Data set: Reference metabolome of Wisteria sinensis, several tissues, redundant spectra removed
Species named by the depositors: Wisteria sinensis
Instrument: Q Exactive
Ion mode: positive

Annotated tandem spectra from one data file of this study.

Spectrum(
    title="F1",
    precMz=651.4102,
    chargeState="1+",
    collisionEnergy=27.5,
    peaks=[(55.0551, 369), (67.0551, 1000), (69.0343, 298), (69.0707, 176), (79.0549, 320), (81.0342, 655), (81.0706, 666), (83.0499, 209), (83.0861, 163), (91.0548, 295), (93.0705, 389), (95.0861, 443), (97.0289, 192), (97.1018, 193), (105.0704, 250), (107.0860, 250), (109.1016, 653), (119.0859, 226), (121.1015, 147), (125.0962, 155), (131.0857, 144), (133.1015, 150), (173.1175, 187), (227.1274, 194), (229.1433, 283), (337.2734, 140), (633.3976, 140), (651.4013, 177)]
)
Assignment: Peaks explained: 81.0706 C6H9+, 81.0342 C5H5O+, 67.0551 C5H7+. The ion is C36H59O10+.

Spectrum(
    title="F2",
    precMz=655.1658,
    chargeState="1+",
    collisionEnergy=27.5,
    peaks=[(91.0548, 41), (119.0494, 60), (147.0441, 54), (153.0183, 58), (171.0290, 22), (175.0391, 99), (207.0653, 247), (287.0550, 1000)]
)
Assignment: Fragment formulas: 287.0550 C15H11O6+, 207.0653 C11H11O4+. The ion is C32H31O15+. Class: Flavonoids.

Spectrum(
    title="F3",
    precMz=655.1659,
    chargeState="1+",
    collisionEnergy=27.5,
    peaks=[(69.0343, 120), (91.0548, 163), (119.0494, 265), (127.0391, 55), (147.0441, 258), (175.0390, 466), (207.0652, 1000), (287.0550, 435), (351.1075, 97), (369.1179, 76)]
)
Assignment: Fragment formulas: 287.0550 C15H11O6+, 207.0652 C11H11O4+, 175.0390 C10H7O3+. C32H31O15+; most likely C32H30O15 as [M+H]+. No structure assigned. Class: Flavonoids.
Chance of each structure for C32H30O15 [M+H]+: 0.14 COc1cc(C=CC(=O)OCC2OC(Oc3cc(O)c4c(=O)cc(-c5ccc(O)c(O)c5)oc4c3)C(O)C(O)C2O)cc(OC)c1O (in silico); 0.05 COc1cc(C=CC(=O)OC2C(CO)OC(Oc3cc4c(O)cc(=O)cc-4oc3-c3ccc(O)c(O)c3)C(O)C2O)cc(OC)c1O; 0.05 COc1cc(C=CC(=O)OCC2OC(Oc3cc4c(=O)cc(O)cc-4oc3-c3ccc(O)c(O)c3)C(O)C(O)C2O)cc(OC)c1O (in silico); 0.03 COc1cc(C=CC(=O)OCC2OC(Oc3cc4oc(-c5ccc(O)cc5)cc(=O)c4c(O)c3O)C(O)C(O)C2O)cc(OC)c1O (in silico); 0.73 not listed

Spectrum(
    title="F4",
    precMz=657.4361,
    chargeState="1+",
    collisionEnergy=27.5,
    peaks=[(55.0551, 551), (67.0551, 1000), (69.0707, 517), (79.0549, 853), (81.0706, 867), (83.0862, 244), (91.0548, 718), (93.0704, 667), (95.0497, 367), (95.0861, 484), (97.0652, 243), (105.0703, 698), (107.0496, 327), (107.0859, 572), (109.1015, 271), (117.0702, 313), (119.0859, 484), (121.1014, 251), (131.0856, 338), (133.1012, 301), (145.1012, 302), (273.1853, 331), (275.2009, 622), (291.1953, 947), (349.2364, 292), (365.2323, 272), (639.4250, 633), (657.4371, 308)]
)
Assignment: Assigned ions: 291.1953 C18H27O3+, 105.0703 C8H9+, 91.0548 C7H7+, 81.0706 C6H9+, 79.0549 C6H7+, 67.0551 C5H7+. The ion is C39H61O8+.

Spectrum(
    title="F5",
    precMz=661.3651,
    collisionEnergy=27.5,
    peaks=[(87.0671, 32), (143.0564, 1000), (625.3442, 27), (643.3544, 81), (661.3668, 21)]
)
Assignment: Unassigned.

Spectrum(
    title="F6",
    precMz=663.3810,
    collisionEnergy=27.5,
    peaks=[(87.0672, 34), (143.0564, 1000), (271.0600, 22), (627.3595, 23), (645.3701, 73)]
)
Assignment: Unassigned.

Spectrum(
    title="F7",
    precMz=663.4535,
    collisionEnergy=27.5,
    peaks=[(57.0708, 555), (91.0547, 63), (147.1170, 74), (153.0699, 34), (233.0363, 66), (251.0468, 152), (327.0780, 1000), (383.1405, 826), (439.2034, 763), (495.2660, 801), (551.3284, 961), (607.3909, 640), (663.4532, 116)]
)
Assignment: Unassigned.

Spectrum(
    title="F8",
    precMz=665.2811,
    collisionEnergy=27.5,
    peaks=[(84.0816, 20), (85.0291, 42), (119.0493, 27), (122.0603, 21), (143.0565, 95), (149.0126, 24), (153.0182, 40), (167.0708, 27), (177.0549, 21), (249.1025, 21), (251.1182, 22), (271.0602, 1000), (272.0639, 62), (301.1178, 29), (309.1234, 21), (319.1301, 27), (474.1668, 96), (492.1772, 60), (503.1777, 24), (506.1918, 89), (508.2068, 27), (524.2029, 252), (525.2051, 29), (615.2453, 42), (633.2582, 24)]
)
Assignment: No confident match or formula.
